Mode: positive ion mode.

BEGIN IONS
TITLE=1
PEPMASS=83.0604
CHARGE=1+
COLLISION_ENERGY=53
52.9836 5
56.0497 13 C3H6N+ (loss of HCN)
77.8908 7
83.0605 100 C4H7N2+ (precursor)
END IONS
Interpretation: Ion C4H7N2+, likely [M+H]+ of C4H6N2; structure open. RT 2.8 min.
Candidates for C4H6N2 [M+H]+, with the chance of each: Fomepizole, Cc1cn[nH]c1, p=0.39; 1-Methylimidazole, Cn1ccnc1, p=0.14; 4-methylimidazole, Cc1cnc[nH]1, p=0.06; something else, p=0.41

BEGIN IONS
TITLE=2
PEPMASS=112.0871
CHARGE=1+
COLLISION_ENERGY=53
68.0496 5 C4H6N+ (loss of CH4N2)
95.0605 100 C5H7N2+ (loss of NH3)
96.0637 5
END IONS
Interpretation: Composition C5H10N3+; not identified further. RT 0.2 min.

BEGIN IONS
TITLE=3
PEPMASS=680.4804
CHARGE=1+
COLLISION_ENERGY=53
55.0294 5
55.0545 5 C4H7+
57.0701 22 C4H9+
91.0544 17 C7H7+
92.0581 5
95.0493 9 C6H7O+
100.1122 22
117.0701 8 C9H9+
152.0620 10
182.1544 6 C11H20NO+
209.1648 15
210.1491 18
327.0784 13 C18H16O4P+
383.1402 49 C22H24O4P+
384.1436 9
439.2032 100 C26H32O4P+
440.2066 21
495.2661 91 C30H40O4P+
496.2693 25
551.3291 34 C34H48O4P+
552.3318 12
607.3914 89 C38H56O4P+ (loss of C4H11N)
608.3948 32
661.5012 5
663.4534 83 C42H64O4P+ (loss of NH3)
664.4566 38
END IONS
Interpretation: Composition C42H67NO4P+; not identified further. Likely class: Organic phosphoric acids and derivatives. RT 3.0 min.

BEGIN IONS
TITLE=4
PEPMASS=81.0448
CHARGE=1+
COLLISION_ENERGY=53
53.9977 8
54.0341 100 C3H4N+ (loss of HCN)
55.0373 6
81.0449 79 C4H5N2+ (precursor)
END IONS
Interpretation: Ion C4H5N2+, likely [M+H]+ of C4H4N2; structure open. RT 0.2 min.
Candidates, with the chance of each: Pyrimidine, c1cncnc1 as [M+H]+, p=0.18; 1H-imidazol-5-ylmethanol, OCc1cnc[nH]1 as [M+H-H2O]+, p=0.07; Pyrazine, c1cnccn1 as [M+H]+, p=0.03; something else, p=0.72

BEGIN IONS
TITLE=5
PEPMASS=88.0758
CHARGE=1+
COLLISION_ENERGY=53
58.0652 2 C3H8N+ (loss of CH2O)
60.0445 7 C2H6NO+ (loss of C2H4)
70.0652 35 C4H8N+ (loss of H2O)
71.0607 2
71.0684 2
72.0444 40 C3H6NO+ (loss of CH4)
72.0810 5
88.0758 100 C4H10NO+ (precursor)
END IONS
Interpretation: Composition C4H10NO+; not identified further. RT 1.7 min.

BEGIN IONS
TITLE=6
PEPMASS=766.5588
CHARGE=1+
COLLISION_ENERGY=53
55.0545 7 C4H7+
57.0701 16 C4H9+
67.0543 22 C5H7+
69.0700 20 C5H9+
71.0856 14 C5H11+
79.0543 7 C6H7+
81.0700 24 C6H9+
83.0856 19 C6H11+
85.1013 10 C6H13+
93.0701 6 C7H9+
95.0857 27 C7H11+
97.1014 12 C7H13+
109.1013 12 C8H13+
121.1014 6 C9H13+
123.1167 4 C9H15+
135.1168 6 C10H15+
311.2578 11 C19H35O3+
312.2616 11
313.2736 21 C19H37O3+
339.2890 30 C21H39O3+
340.2924 14
576.5071 10
577.5189 100 C37H69O4+
578.5224 38
END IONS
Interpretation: [M+NH4]+ of PG 34:1, C40H77O10P (rule-based lipid annotation). RT 3.0 min.

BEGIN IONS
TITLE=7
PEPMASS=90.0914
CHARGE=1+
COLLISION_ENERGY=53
70.0651 10
72.0445 25
72.0808 100 C4H10N+ (loss of H2O)
90.0915 57 C4H12NO+ (precursor)
END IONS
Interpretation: Composition C4H12NO+; not identified further. Likely class: Organonitrogen compounds. RT 2.1 min.

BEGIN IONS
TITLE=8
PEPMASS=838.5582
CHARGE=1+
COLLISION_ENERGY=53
65.0388 6 C5H5+
67.0544 28 C5H7+
69.0700 15 C5H9+
79.0543 17 C6H7+
81.0700 21 C6H9+
83.0856 12 C6H11+
91.0544 23 C7H7+
93.0700 14 C7H9+
95.0493 5 C6H7O+
95.0857 17 C7H11+
97.1014 8 C7H13+
105.0701 9 C8H9+
107.0857 8 C8H11+
109.1013 7 C8H13+
117.0699 4 C9H9+
119.0856 6 C9H11+
121.1014 7 C9H13+
135.1168 5 C10H15+
337.2740 5 C21H37O3+
339.2891 100 C21H39O3+
340.2925 18
361.2735 5 C23H37O3+
363.2891 5 C23H39O3+
385.2735 50 C25H37O3+
386.2765 11
END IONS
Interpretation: Composition C46H81NO10P+; not identified further. Likely class: Glycerophospholipids. RT 3.0 min.

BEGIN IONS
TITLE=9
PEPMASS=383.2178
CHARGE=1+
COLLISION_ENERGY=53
62.9290 5
79.0542 4 C6H7+
82.0652 14 C5H8N+
92.0589 7
96.0807 4 C6H10N+
97.0889 10
110.0601 7 C6H8NO+
145.0860 5 C7H13O3+
165.1385 8 C10H17N2+
193.1337 100 C11H17N2O+
194.1373 13
212.0953 5
313.1756 52 C15H25N2O5+ (loss of C4H6O)
314.1780 7
365.2062 15
END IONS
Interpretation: Composition C19H31N2O6+; not identified further. Another ion of the same compound would help confirm this. RT 0.2 min.

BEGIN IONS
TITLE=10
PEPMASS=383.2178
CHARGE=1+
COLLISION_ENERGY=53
62.9291 5
79.0542 4 C6H7+
82.0653 13 C5H8N+
92.0593 5
97.0889 12
110.0600 8 C6H8NO+
145.0862 6 C7H13O3+
165.1384 7 C10H17N2+
193.1337 100 C11H17N2O+
194.1371 10
313.1758 57 C15H25N2O5+ (loss of C4H6O)
314.1770 9
365.2082 12 C19H29N2O5+ (loss of H2O)
END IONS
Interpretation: Best ion formula, uncertain: C19H31N2O6+. Another ion of the same compound would help confirm this. RT 1.2 min.

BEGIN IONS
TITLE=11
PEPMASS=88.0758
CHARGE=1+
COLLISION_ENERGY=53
60.0445 6 C2H6NO+ (loss of C2H4)
70.0652 41 C4H8N+ (loss of H2O)
72.0444 43 C3H6NO+ (loss of CH4)
72.0808 3
88.0758 100 C4H10NO+ (precursor)
END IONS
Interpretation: Composition C4H10NO+; not identified further. RT 2.7 min.

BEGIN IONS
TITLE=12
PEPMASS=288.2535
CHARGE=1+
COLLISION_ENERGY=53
57.0700 5 C4H9+
60.0809 4
62.9293 12
70.0653 12 C4H8N+
88.0758 44 C4H10NO+
95.0855 6 C7H11+
106.0864 100 C4H12NO2+
225.1122 5
227.2009 11 C14H27O2+ (loss of C2H7NO)
271.0864 11
271.1172 7
288.2537 23 C16H34NO3+ (precursor)
END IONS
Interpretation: Formula C16H33NO3, ion [M+H]+. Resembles Lauryl diethanolamide (CCCCCCCCCCCC(=O)N(CCO)CCO) but not peak for peak; possibly an isomer. Chain, branch and double-bond positions are not determined. Compound class: Lipids and lipid-like molecules > Fatty Acyls. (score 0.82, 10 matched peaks). RT 1.0 min.

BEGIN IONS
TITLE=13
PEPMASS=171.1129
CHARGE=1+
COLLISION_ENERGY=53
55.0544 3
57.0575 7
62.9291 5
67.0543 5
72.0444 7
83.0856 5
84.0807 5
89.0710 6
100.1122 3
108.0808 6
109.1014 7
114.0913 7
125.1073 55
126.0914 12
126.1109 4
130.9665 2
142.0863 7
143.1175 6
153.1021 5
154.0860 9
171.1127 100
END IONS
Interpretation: Unknown. RT 2.0 min.

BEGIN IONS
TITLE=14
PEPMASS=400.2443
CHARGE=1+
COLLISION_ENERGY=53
62.9292 4
82.0651 11 C5H8N+
92.0580 6
96.0808 4 C6H10N+
97.0886 13
110.0602 8 C6H8NO+
145.0860 8 C7H13O3+
193.1336 100 C11H17N2O+
194.1366 9
291.1703 5 C16H23N2O3+
295.1658 5 C15H23N2O4+
313.1759 32 C15H25N2O5+ (loss of C4H9NO)
314.1785 6
365.2066 38 C19H29N2O5+ (loss of H2O + NH3)
366.2101 9
383.2183 7 C19H31N2O6+ (loss of NH3)
END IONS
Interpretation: Ion C19H34N3O6+, likely [M+NH4]+ of C19H30N2O6; structure open. RT 1.7 min.

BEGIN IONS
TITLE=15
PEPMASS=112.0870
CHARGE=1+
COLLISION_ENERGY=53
68.0496 5 C4H6N+ (loss of CH4N2)
70.0653 5 C4H8N+ (loss of CH2N2)
95.0606 100 C5H7N2+ (loss of NH3)
96.0639 5
END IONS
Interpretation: Composition C5H10N3+; not identified further. RT 0.6 min.

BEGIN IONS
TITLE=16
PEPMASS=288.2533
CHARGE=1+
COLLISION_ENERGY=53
57.0700 4 C4H9+
62.9291 7
70.0652 14 C4H8N+
88.0758 52 C4H10NO+
106.0864 100 C4H12NO2+
227.2005 15 C14H27O2+ (loss of C2H7NO)
253.0770 4
271.0865 16
271.1174 8
288.2533 27 C16H34NO3+ (precursor)
END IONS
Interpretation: C16H33NO3, seen as [M+H]+. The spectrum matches Lauryl diethanolamide, CCCCCCCCCCCC(=O)N(CCO)CCO (MSI level 2). Chain, branch and double-bond positions are not determined. Compound class: Lipids and lipid-like molecules / Fatty Acyls. RT 0.2 min.

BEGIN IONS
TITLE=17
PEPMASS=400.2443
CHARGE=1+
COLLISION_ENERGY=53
79.0544 4 C6H7+
82.0652 12 C5H8N+
92.0582 5
96.0807 6 C6H10N+
97.0887 14
110.0601 8 C6H8NO+
145.0858 10 C7H13O3+
165.1386 5 C10H17N2+
193.1336 100 C11H17N2O+
194.1371 9
263.1750 5 C15H23N2O2+
291.1689 4
295.1650 6 C15H23N2O4+
313.1756 30 C15H25N2O5+ (loss of C4H9NO)
314.1800 5
365.2068 42 C19H29N2O5+ (loss of H2O + NH3)
366.2094 10
383.2175 10 C19H31N2O6+ (loss of NH3)
END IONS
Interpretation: Ion C19H34N3O6+, likely [M+NH4]+ of C19H30N2O6; structure open. RT 0.5 min.

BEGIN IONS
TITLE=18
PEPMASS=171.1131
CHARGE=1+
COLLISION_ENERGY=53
55.0544 3 C4H7+
57.0576 8
58.0653 2 C3H8N+
62.9293 6
67.0544 5 C5H7+
72.0445 10 C3H6NO+ (loss of C5H9NO)
81.0699 3 C6H9+ (loss of C2H6N2O2)
83.0857 4 C6H11+ (loss of C2H4N2O2)
84.0807 4 C5H10N+ (loss of C3H5NO2)
89.0712 8 C3H9N2O+ (loss of C5H6O)
100.1122 4 C6H14N+ (loss of C2HNO2)
108.0809 5 C7H10N+ (loss of CH5NO2)
109.1012 6
114.0913 7 C6H12NO+ (loss of C2H3NO)
125.1074 51 C7H13N2+ (loss of CH2O2)
126.0914 13 C7H12NO+ (loss of CH3NO)
126.1109 4
142.0866 7 C7H12NO2+ (loss of CH3N)
143.1178 7 C7H15N2O+ (loss of CO)
144.9823 4
148.9772 3
153.1023 4 C8H13N2O+ (loss of H2O)
154.0867 9 C8H12NO2+ (loss of NH3)
171.1128 100 C8H15N2O2+ (precursor)
END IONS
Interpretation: Composition C8H15N2O2+; not identified further. Likely class: Carboxylic acids and derivatives. RT 0.1 min.

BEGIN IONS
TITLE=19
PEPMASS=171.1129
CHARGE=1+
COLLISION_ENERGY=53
55.0544 3 C4H7+
57.0575 7
58.0652 3 C3H8N+
62.9292 6
67.0543 6 C5H7+
72.0445 9 C3H6NO+ (loss of C5H9NO)
81.0699 3 C6H9+ (loss of C2H6N2O2)
83.0855 5 C6H11+ (loss of C2H4N2O2)
84.0807 5 C5H10N+ (loss of C3H5NO2)
89.0711 8 C3H9N2O+ (loss of C5H6O)
100.1123 3 C6H14N+ (loss of C2HNO2)
107.0855 2
108.0808 5 C7H10N+ (loss of CH5NO2)
109.0651 3 C7H9O+ (loss of CH6N2O)
109.1013 9
114.0915 8 C6H12NO+ (loss of C2H3NO)
125.1074 51 C7H13N2+ (loss of CH2O2)
126.0913 13 C7H12NO+ (loss of CH3NO)
126.1109 3
130.9668 2
142.0861 5 C7H12NO2+ (loss of CH3N)
143.1181 6 C7H15N2O+ (loss of CO)
144.9824 3
153.1018 4 C8H13N2O+ (loss of H2O)
154.0863 9 C8H12NO2+ (loss of NH3)
171.1128 100 C8H15N2O2+ (precursor)
END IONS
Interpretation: Composition C8H15N2O2+; not identified further. Likely class: Carboxylic acids and derivatives. RT 0.5 min.

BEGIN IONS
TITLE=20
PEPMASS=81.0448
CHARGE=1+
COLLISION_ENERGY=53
53.9977 10
54.0341 100 C3H4N+ (loss of HCN)
76.9609 5
81.0449 83 C4H5N2+ (precursor)
END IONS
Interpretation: Ion C4H5N2+, likely [M+H]+ of C4H4N2; structure open. RT 2.1 min.
Candidates for C4H4N2 [M+H]+, with the chance of each: Pyrimidine, c1cncnc1, p=0.46; Pyrazine, c1cnccn1, p=0.26; Pyridazine, c1ccnnc1, p=0.10; something else, p=0.18

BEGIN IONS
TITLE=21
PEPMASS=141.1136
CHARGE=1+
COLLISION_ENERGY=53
58.0653 7 C3H8N+ (loss of C3H5N3)
67.0543 2
71.0605 5 C3H7N2+ (loss of C3H6N2)
85.0761 29 C4H9N2+ (loss of C2H4N2)
95.0857 3
98.0606 5
98.0714 16 C4H8N3+ (loss of C2H5N)
112.0871 45 C5H10N3+ (loss of CH3N)
114.0916 2
141.1136 100 C6H13N4+ (precursor)
END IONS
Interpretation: Formula C6H12N4, ion [M+H]+. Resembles Methenamine (C1N2CN3CN1CN(C2)C3) but not peak for peak; possibly an isomer. (Organoheterocyclic compounds > Triazinanes). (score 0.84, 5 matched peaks). RT 1.5 min.

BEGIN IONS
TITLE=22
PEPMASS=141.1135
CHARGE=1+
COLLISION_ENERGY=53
58.0653 9 C3H8N+ (loss of C3H5N3)
67.0543 2
70.0650 2
71.0603 4 C3H7N2+ (loss of C3H6N2)
81.0700 2
85.0761 32 C4H9N2+ (loss of C2H4N2)
95.0856 2
96.0807 2
98.0604 7
98.0714 18 C4H8N3+ (loss of C2H5N)
112.0871 45 C5H10N3+ (loss of CH3N)
113.0906 4
114.0917 3
141.1135 100 C6H13N4+ (precursor)
END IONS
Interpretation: Tentative: Methenamine (C6H12N4, [M+H]+), C1N2CN3CN1CN(C2)C3, or a close isomer. Belongs to Organoheterocyclic compounds / Triazinanes. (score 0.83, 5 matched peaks). RT 1.1 min.

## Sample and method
Acquired on: Thermo Q Exactive Orbitrap
Sample metadata: run type: pooled QC; method: MS/MS positive mode; chromatography: HILIC; SeQuant ZIC-pHILIC (150 x 4.2 mm, 5 um); material: Cultured cells
Study: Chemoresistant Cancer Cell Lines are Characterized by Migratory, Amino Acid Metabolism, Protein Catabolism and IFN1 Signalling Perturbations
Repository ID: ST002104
